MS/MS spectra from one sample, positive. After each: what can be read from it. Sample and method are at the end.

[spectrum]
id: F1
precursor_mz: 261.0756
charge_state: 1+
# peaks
261.0753   100 C14H13O5+ precursor,
177.0906   22 C11H13O2+ (C3O3 lost),
205.0856   22 C12H13O3+ (C2O2 lost),
217.0854   19 C13H13O3+ (CO2 lost),
243.0644   10 C14H11O4+ (H2O lost),
233.0804   9 C13H13O4+ (CO lost),
219.0643   9 C12H11O4+ (C2H2O lost),
187.0749   7 C12H11O2+ (C2H2O3 lost),
215.0699   7 C13H11O3+ (CH2O2 lost),
232.0684   3,
242.1745   3,
216.0172   3,
191.0694   3 C11H11O3+ (C3H2O2 lost),
161.1323   2,
152.0703   2,
70.0651   2,
121.0646   2 C8H9O+,
165.0900   2,
243.1100   2,
220.0278   1,
84.9596   1,
206.0888   1
-> Ion C14H13O5+, likely [M+H]+ of C14H12O5; structure open. Estimated probability 0.70. RT 1.8 min.
Possible structures for C14H12O5 [M+H]+ (probability): COc1cc(O)c2c(=O)oc3c(c2c1)C(=O)CC3C, p=5% | 1-deoxyrubralactone, COc1cc(O)c2c(=O)oc3c(c2c1)C(C)CC3=O, p=5% | 6-hydroxy-2,3,8-trimethyl-4-oxochromene-5,7-dicarbaldehyde, Cc1oc2c(C)c(C=O)c(O)c(C=O)c2c(=O)c1C, p=4% | something else, p=86%

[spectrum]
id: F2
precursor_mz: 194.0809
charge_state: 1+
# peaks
137.0595   100 C8H9O2+ (C2H3NO lost),
109.0646   37 C7H9O+ (C3H3NO2 lost),
81.0697   34 C6H9+,
178.0859   13,
151.0751   12 C9H11O2+ (HNCO lost),
133.0646   11 C9H9O+ (CH3NO2 lost),
105.0697   7 C8H9+ (C2H3NO3 lost),
179.0700   6,
150.0910   5 C9H12NO+ (CO2 lost),
123.0801   4 C8H11O+ (C2HNO2 lost),
112.0755   4,
95.0853   4,
79.0541   3,
161.0593   3,
113.9635   3,
123.0438   3,
119.0488   3,
180.0886   2,
67.0543   2,
127.0750   2,
140.0339   2,
122.0961   2
-> The ion is C10H12NO3+. Estimated probability 0.96. RT 1.9 min.

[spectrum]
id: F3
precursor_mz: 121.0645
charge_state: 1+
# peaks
121.0646   100 C8H9O+ precursor,
93.0697   35 C7H9+ (CO lost),
103.0540   24 C8H7+ (H2O lost),
91.0541   18 C7H7+ (CH2O lost),
95.0489   7 C6H7O+ (C2H2 lost),
92.0493   4,
65.0386   4 C5H5+ (C3H4O lost),
53.0388   3 C4H5+ (C4H4O lost),
105.0697   3,
94.0730   2,
79.0541   1 C6H7+ (C2H2O lost),
105.0445   1,
104.0573   1,
92.0574   1,
94.0650   1,
93.0333   1,
55.0181   1
-> The ion is C8H9O+. Class: Benzene and substituted derivatives. Estimated probability 1.00. RT 2.0 min.

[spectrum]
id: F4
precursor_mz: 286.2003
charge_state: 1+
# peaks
70.0651   100 C4H8N+,
208.1329   49 C12H18NO2+ (C3H10O2 lost),
113.0595   28 C6H9O2+,
286.2011   27 C15H28NO4+ precursor,
254.1746   27 C14H24NO3+ (CH4O lost),
136.1120   21 C9H14N+,
240.1589   11 C13H22NO3+ (C2H6O lost),
108.0806   7 C7H10N+,
148.1119   7 C10H14N+,
178.1223   6,
137.1201   6,
165.0909   6,
162.1273   5,
190.1224   5 C12H16NO+ (C3H12O3 lost),
268.1912   4,
209.1364   4,
246.1091   3,
222.1487   3,
72.0806   3,
269.0799   3,
96.0807   3,
164.1069   3
-> Ion formula probably C15H28NO4+. Estimated probability 0.63. RT 2.2 min.

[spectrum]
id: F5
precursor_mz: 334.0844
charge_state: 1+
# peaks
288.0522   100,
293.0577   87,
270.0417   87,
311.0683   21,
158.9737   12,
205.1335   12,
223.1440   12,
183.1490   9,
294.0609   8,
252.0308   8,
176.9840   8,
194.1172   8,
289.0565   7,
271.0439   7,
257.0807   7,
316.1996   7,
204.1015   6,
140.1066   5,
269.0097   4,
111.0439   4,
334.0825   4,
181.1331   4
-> Unassigned. RT 2.0 min.

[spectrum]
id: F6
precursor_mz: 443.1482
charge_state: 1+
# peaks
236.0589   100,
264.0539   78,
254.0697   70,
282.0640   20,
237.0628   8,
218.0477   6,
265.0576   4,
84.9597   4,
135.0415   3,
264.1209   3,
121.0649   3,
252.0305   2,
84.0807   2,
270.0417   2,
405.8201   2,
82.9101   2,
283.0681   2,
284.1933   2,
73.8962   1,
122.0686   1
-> Not annotated. RT 1.6 min.

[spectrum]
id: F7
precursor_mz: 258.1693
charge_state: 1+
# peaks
70.0651   100 C4H8N+,
138.1275   95 C9H16N+,
240.1590   89 C13H22NO3+ (H2O lost),
240.1046   77,
198.1121   67 C10H16NO3+ (C3H8O lost),
208.1329   60 C12H18NO2+ (CH6O2 lost),
197.0627   53,
222.1485   48 C13H20NO2+ (2 H2O lost),
231.0646   46,
178.1223   39 C11H16NO+ (C2H8O3 lost),
136.1119   30 C9H14N+,
169.0678   22,
121.1009   17 C9H13+,
112.0755   16 C6H10NO+,
241.1075   16,
96.0806   16 C6H10N+,
203.0699   14,
222.0944   13,
146.0960   13 C10H12N+,
153.0906   12 C9H13O2+,
130.0650   11 C9H8N+,
163.1227   11
-> Ion C13H24NO4+, likely [M+H]+ of C13H23NO4; structure open. Estimated probability 0.80. RT 2.2 min.

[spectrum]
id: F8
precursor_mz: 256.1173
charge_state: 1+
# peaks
196.0965   100 C10H14NO3+ (C2H4O2 lost),
214.1070   65 C10H16NO4+ (C2H2O lost),
112.0755   22 C6H10NO+,
256.1197   20 C12H18NO5+ precursor,
168.1013   17 C9H14NO2+ (C3H4O3 lost),
69.0335   16 C4H5O+,
164.1067   14 C10H14NO+ (C2H4O4 lost),
240.1046   13,
197.0622   12,
238.1078   10 C12H16NO4+ (H2O lost),
127.0751   10 C7H11O2+,
136.1119   9 C9H14N+,
154.0860   7 C8H12NO2+,
128.0703   7 C6H10NO2+,
224.1277   6,
178.0861   6 C10H12NO2+ (C2H6O3 lost),
69.0699   6 C5H9+,
229.0853   5,
179.0701   5 C10H11O3+ (C2H7NO2 lost),
124.1119   5 C8H14N+,
81.0697   5 C6H9+,
187.0241   5
-> The ion is C12H18NO5+. Estimated probability 0.99. RT 2.0 min.
Possible structures for C12H17NO5 [M+H]+ (probability): Rubrobramide, CC(C)CC12NC(=O)C3(O)C(=O)CC(C)(OC13)O2, p=16% | something else, p=84%

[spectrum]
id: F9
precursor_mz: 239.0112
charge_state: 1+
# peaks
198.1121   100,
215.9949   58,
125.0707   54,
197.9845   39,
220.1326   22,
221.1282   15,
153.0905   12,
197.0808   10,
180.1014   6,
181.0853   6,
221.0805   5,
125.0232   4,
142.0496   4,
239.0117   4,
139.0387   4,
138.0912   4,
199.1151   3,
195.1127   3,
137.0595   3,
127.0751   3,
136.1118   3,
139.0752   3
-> Unassigned. RT 1.6 min.

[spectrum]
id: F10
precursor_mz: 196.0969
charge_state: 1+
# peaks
137.0595   100 C8H9O2+ (C2H5NO lost),
196.0965   45 C10H14NO3+ precursor,
109.0646   38 C7H9O+ (C3H5NO2 lost),
81.0697   35 C6H9+,
133.0646   13 C9H9O+ (CH5NO2 lost),
151.0750   13 C9H11O2+ (CH3NO lost),
178.0860   12 C10H12NO2+ (H2O lost),
123.0438   11 C7H7O2+ (C3H7NO lost),
95.0490   9 C6H7O+,
179.0699   9 C10H11O3+ (NH3 lost),
105.0697   8 C8H9+ (C2H5NO3 lost),
97.0282   6 C5H5O2+ (C5H9NO lost),
95.0853   5 C7H11+,
79.0541   5 C6H7+,
123.0802   5 C8H11O+ (C2H3NO2 lost),
161.0592   5 C10H9O2+ (H2O + NH3 lost),
150.0911   4 C9H12NO+ (CH2O2 lost),
119.0489   3,
112.0754   3,
67.0542   3,
113.9635   3,
154.0494   2
-> The ion is C10H14NO3+. Estimated probability 1.00. RT 2.3 min.

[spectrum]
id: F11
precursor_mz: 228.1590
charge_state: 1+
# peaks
210.1488   100 C12H20NO2+ (H2O lost),
228.1594   100 C12H22NO3+ precursor,
167.1067   20 C10H15O2+ (C2H7NO lost),
209.1363   17,
70.0651   17 C4H8N+,
138.1275   15 C9H16N+ (C3H6O3 lost),
163.9399   9,
211.1518   8,
166.0943   8,
188.0732   7,
152.1064   7 C9H14NO+ (C3H8O2 lost),
181.9505   7,
138.0910   7 C8H12NO+ (C4H10O2 lost),
140.1431   6 C9H18N+ (C3H4O3 lost),
137.0960   6 C9H13O+ (C3H9NO2 lost),
172.0060   5,
125.0959   5 C8H13O+,
183.0216   5,
96.0806   5 C6H10N+,
182.1537   4 C11H20NO+ (CH2O2 lost),
140.1067   4 C8H14NO+ (C4H8O2 lost),
124.1118   4
-> Ion C12H22NO3+, likely [M+H]+ of C12H21NO3; structure open. Estimated probability 0.81. RT 2.0 min.

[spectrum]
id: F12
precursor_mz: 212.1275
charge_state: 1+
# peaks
180.1015   100 C10H14NO2+ (CH4O lost),
152.1067   66 C9H14NO+ (C2H4O2 lost),
212.1276   63 C11H18NO3+ precursor,
69.0334   40 C4H5O+,
170.1172   33 C9H16NO2+ (C2H2O lost),
112.0755   18 C6H10NO+,
57.0701   14 C4H9+,
110.0598   7 C6H8NO+,
124.0755   6 C7H10NO+ (C4H8O2 lost),
101.0595   6 C5H9O2+,
181.1050   6,
194.1172   6 C11H16NO2+ (H2O lost),
109.1009   5 C8H13+,
170.0808   5 C8H12NO3+ (C3H6 lost),
138.0910   5 C8H12NO+ (C3H6O2 lost),
124.1118   5 C8H14N+ (C3H4O3 lost),
153.0909   4 C9H13O2+ (C2H5NO lost),
153.1100   3,
162.0909   3,
135.0803   3,
110.0964   3,
163.0751   3
-> The ion is C11H18NO3+. Estimated probability 1.00. RT 2.3 min.

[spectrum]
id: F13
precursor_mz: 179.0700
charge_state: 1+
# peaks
121.0646   100 C8H9O+ (C2H2O2 lost),
95.0490   52 C6H7O+ (C4H4O2 lost),
161.0594   52 C10H9O2+ (H2O lost),
179.0700   31 C10H11O3+ precursor,
138.0911   26,
133.0646   24 C9H9O+ (CH2O2 lost),
105.0697   22 C8H9+ (C2H2O3 lost),
119.0489   14 C8H7O+ (C2H4O2 lost),
137.0595   9 C8H9O2+ (C2H2O lost),
91.0541   5 C7H7+ (C3H4O3 lost),
151.0751   5 C9H11O2+ (CO lost),
69.0335   5 C4H5O+,
160.0753   5,
111.0439   4 C6H7O2+ (C4H4O lost),
79.0541   4 C6H7+,
161.0794   4,
56.9650   4,
120.0442   4,
94.0650   4,
162.0645   3,
93.0697   3,
109.0646   3
-> Ion C10H11O3+, likely [M+H]+ of C10H10O3; structure open. Estimated probability 0.93. RT 2.3 min.

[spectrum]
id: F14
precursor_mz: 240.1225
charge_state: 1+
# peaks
153.0781   100 C8H11NO2+•,
153.0907   83 C9H13O2+ (C3H5NO2 lost),
208.1328   53,
111.0677   48,
240.1225   45 C12H18NO4+ precursor,
180.1016   41 C10H14NO2+ (C2H4O2 lost),
198.1122   39 C10H16NO3+ (C2H2O lost),
179.1176   27,
152.1068   25 C9H14NO+ (C3H4O3 lost),
197.1281   18,
60.0446   15 C2H6NO+,
111.0796   12 C7H11O+,
136.1119   12 C9H14N+,
112.0758   11 C6H10NO+,
197.0629   11,
212.1276   10 C11H18NO3+ (CO lost),
125.0959   9 C8H13O+,
69.0334   8 C4H5O+,
199.1154   7,
93.0697   6 C7H9+,
121.1009   6 C9H13+,
222.1486   6
-> The ion is C12H18NO4+. Estimated probability 0.99. RT 2.2 min.

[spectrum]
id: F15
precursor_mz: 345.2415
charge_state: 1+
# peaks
95.0489   100 C6H7O+,
123.0437   91 C7H7O2+,
109.1009   75 C8H13+,
155.0698   51 C8H11O3+,
121.1008   31 C9H13+,
189.1633   31 C14H21+,
135.1165   29 C10H15+,
191.1791   26 C14H23+,
295.2049   25 C21H27O+ (CH6O2 lost),
107.0853   24 C8H11+,
345.2418   23 C22H33O3+ precursor,
81.0698   21 C6H9+,
95.0853   21 C7H11+,
125.0594   20 C7H9O2+,
67.0542   17 C5H7+,
93.0698   16 C7H9+,
327.2309   16 C22H31O2+ (H2O lost),
145.1008   14 C11H13+,
69.0697   14 C5H9+,
119.0850   13 C9H11+,
147.1163   12 C11H15+,
149.1322   12 C11H17+
-> The ion is C22H33O3+. Estimated probability 1.00. RT 1.7 min.

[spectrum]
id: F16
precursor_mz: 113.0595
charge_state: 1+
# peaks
113.0594   100 C6H9O2+ precursor,
69.0334   63 C4H5O+ (C2H4O lost),
95.0489   18 C6H7O+ (H2O lost),
72.9370   17,
96.0806   17,
67.0542   15 C5H7+ (CH2O2 lost),
70.0287   13,
90.9475   11,
69.0698   9 C5H9+ (CO2 lost),
85.0646   9 C5H9O+ (CO lost),
71.0491   8 C4H7O+ (C2H2O lost),
96.0078   8,
79.0541   7,
97.0646   7,
57.0337   6 C3H5O+ (C3H4O lost),
68.0495   5,
84.0806   5,
94.0649   5,
81.0571   5,
108.9582   4,
70.0651   3,
72.0807   3
-> The ion is C6H9O2+. Estimated probability 1.00. RT 1.9 min.
Possible structures for C6H10O3 [M+H-H2O]+ (probability): (Hydroxyethyl)methacrylate, C=C(C)C(=O)OCCO, p=14% | something else, p=86%

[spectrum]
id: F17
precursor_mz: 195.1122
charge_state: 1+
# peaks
195.1125   100 C10H15N2O2+ precursor,
178.0858   63 C10H12NO2+ (NH3 lost),
180.0889   43 C9H12N2O2+•,
135.0437   24 C8H7O2+ (C2H8N2 lost),
150.0909   18 C9H12NO+ (CH3NO lost),
165.0879   18,
177.0542   17,
112.0754   17 C6H10NO+ (C4H5NO lost),
113.9634   16,
136.0389   15 C7H6NO2+ (C3H9N lost),
177.1021   14 C10H13N2O+ (H2O lost),
131.9739   13,
152.1064   13 C9H14NO+ (HNCO lost),
153.0543   12,
135.0912   11 C8H11N2+ (C2H4O2 lost),
149.1069   11 C9H13N2+ (CH2O2 lost),
149.0594   10 C9H9O2+ (CH6N2 lost),
154.0493   10,
125.0593   9 C7H9O2+ (C3H6N2 lost),
154.0858   9 C8H12NO2+ (C2H3N lost),
140.0339   9,
163.0860   9 C9H11N2O+ (CH4O lost)
-> Ion formula probably C10H15N2O2+. Estimated probability 0.78. RT 1.7 min.
Possible structures for C10H14N2O2 [M+H]+ (probability): O=C1C2CCCN2C(=O)C2CCCN12, p=21% | C=CCC1NC(=O)C2CCCN2C1=O, p=5% | something else, p=74%

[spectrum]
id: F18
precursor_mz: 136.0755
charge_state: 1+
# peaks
91.0541   100 C7H7+ (CH3NO lost),
136.0755   36 C8H10NO+ precursor,
92.0573   6,
109.0282   5,
122.0359   5,
96.0806   4,
127.0387   3,
79.0541   2,
108.0443   2,
107.0489   2,
118.0648   1,
119.0489   1,
81.0697   1
-> The ion is C8H10NO+. Estimated probability 1.00. RT 1.5 min.

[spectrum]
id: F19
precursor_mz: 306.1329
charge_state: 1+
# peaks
121.0282   100 C7H5O2+,
112.0755   74 C6H10NO+,
110.0599   25 C6H8NO+,
306.1329   17 C16H20NO5+ precursor,
111.0679   11,
260.1277   7 C15H18NO3+ (CH2O2 lost),
177.0543   6 C10H9O3+,
122.0315   4,
220.0963   3,
195.0648   3,
108.0807   2,
113.0787   2,
57.0337   2,
149.0593   2,
95.0490   2,
139.0388   2,
109.0283   2,
113.0594   2,
65.0386   2,
70.0651   2,
114.0629   2,
124.0757   1
-> The ion is C16H20NO5+. Estimated probability 0.98. RT 2.3 min.

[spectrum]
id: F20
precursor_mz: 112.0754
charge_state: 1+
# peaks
112.0754   100 C6H10NO+ precursor,
95.0489   21 C6H7O+ (NH3 lost),
84.0806   13 C5H10N+ (CO lost),
94.0649   13 C6H8N+ (H2O lost),
67.0542   12 C5H7+ (CH3NO lost),
69.0334   11 C4H5O+ (C2H5N lost),
69.0698   9 C5H9+ (HNCO lost),
70.0286   2 C3H4NO+ (C3H6 lost),
83.0489   2 C5H7O+ (CH3N lost),
97.0520   2,
68.0495   2 C4H6N+ (C2H4O lost),
85.0646   2 C5H9O+ (HCN lost),
55.0544   1 C4H7+ (C2H3NO lost),
71.0490   1 C4H7O+ (C2H3N lost),
96.0079   1,
65.0386   1 C5H5+ (CH5NO lost),
70.0650   1 C4H8N+ (C2H2O lost),
110.0598   1,
84.0442   1,
55.0180   1,
53.0024   1,
96.0523   1
-> The ion is C6H10NO+. Estimated probability 1.00. Co-elutes with F19, which gives this ion as a fragment: possibly formed in the source. RT 2.3 min.

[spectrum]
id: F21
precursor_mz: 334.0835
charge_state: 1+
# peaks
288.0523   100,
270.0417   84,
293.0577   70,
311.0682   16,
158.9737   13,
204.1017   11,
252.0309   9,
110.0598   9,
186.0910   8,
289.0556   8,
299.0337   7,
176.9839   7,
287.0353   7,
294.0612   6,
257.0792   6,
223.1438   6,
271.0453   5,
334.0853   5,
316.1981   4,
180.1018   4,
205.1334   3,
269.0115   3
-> No confident match or formula. RT 1.6 min.

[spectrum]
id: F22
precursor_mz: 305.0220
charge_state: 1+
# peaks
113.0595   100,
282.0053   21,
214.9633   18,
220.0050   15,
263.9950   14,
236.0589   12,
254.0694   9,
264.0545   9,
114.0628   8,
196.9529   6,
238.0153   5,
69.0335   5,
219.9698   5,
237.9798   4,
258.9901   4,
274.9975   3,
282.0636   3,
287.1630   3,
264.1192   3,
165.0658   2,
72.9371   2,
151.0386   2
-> No confident match or formula. RT 1.8 min.

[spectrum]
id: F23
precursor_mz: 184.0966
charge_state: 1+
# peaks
112.0755   100 C6H10NO+ (C3H4O2 lost),
184.0954   88 C9H14NO3+ precursor,
139.0752   41 C8H11O2+ (CH3NO lost),
125.0595   30 C7H9O2+ (C2H5NO lost),
167.0700   23 C9H11O3+ (NH3 lost),
138.0912   20 C8H12NO+ (CH2O2 lost),
155.1175   19,
165.1299   19,
123.0438   16 C7H7O2+ (C2H7NO lost),
84.9595   15,
139.1144   14,
137.1070   13,
113.0788   12,
111.0439   11 C6H7O2+ (C3H7NO lost),
166.0850   11 C9H12NO2+ (H2O lost),
138.1106   10,
165.0899   10,
95.0489   9 C6H7O+ (C3H7NO2 lost),
97.0647   9 C6H9O+ (C3H5NO2 lost),
114.0911   8 C6H12NO+ (C3H2O2 lost),
165.1017   8,
163.1226   8
-> The ion is C9H14NO3+. Estimated probability 0.98. RT 1.8 min.

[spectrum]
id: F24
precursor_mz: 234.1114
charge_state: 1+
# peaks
216.1015   100 C13H14NO2+ (H2O lost),
203.1176   48,
234.1105   39 C13H16NO3+ precursor,
217.0848   37 C13H13O3+ (NH3 lost),
189.0904   15 C12H13O2+ (CH3NO lost),
175.0742   13 C11H11O2+ (C2H5NO lost),
191.0690   12 C11H11O3+ (C2H5N lost),
186.0910   10 C12H12NO+ (CH4O2 lost),
185.1071   10,
193.0980   7,
185.0597   6 C12H9O2+ (CH7NO lost),
217.1036   6,
161.0961   6 C11H13O+ (C2H3NO2 lost),
207.0648   5,
217.0527   5,
174.0548   4 C10H8NO2+ (C3H8O lost),
188.0701   4 C11H10NO2+ (C2H6O lost),
161.1077   4,
122.0599   4,
205.0848   4,
177.0905   4,
120.0477   3
-> The ion is C13H16NO3+. Estimated probability 0.98. RT 2.2 min.

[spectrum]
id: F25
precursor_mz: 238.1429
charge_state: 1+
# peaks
198.1121   100 C10H16NO3+ (C3H4 lost),
127.0751   52 C7H11O2+,
220.1327   50 C13H18NO2+ (H2O lost),
112.0754   45 C6H10NO+,
197.0804   26,
215.9950   8,
153.0906   8 C9H13O2+ (C4H7NO lost),
125.0707   8,
205.1332   8,
121.0645   8 C8H9O+,
238.1431   7 C13H20NO3+ precursor,
221.1290   7,
137.0594   7 C8H9O2+,
95.0489   6 C6H7O+,
181.0857   6 C10H13O3+ (C3H7N lost),
197.9848   5,
221.0803   5,
220.0967   5,
142.0496   4 C6H8NO3+ (C7H12 lost),
81.0698   4,
196.0965   4,
180.1013   3
-> Ion formula probably C13H20NO3+. Estimated probability 0.89. RT 1.9 min.

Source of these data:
Organism: Alternaria
MS platform: Q Exactive
Sample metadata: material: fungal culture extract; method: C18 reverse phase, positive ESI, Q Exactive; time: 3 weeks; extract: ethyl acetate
Study: Chemical and Genetic Fungal Diversity
Repository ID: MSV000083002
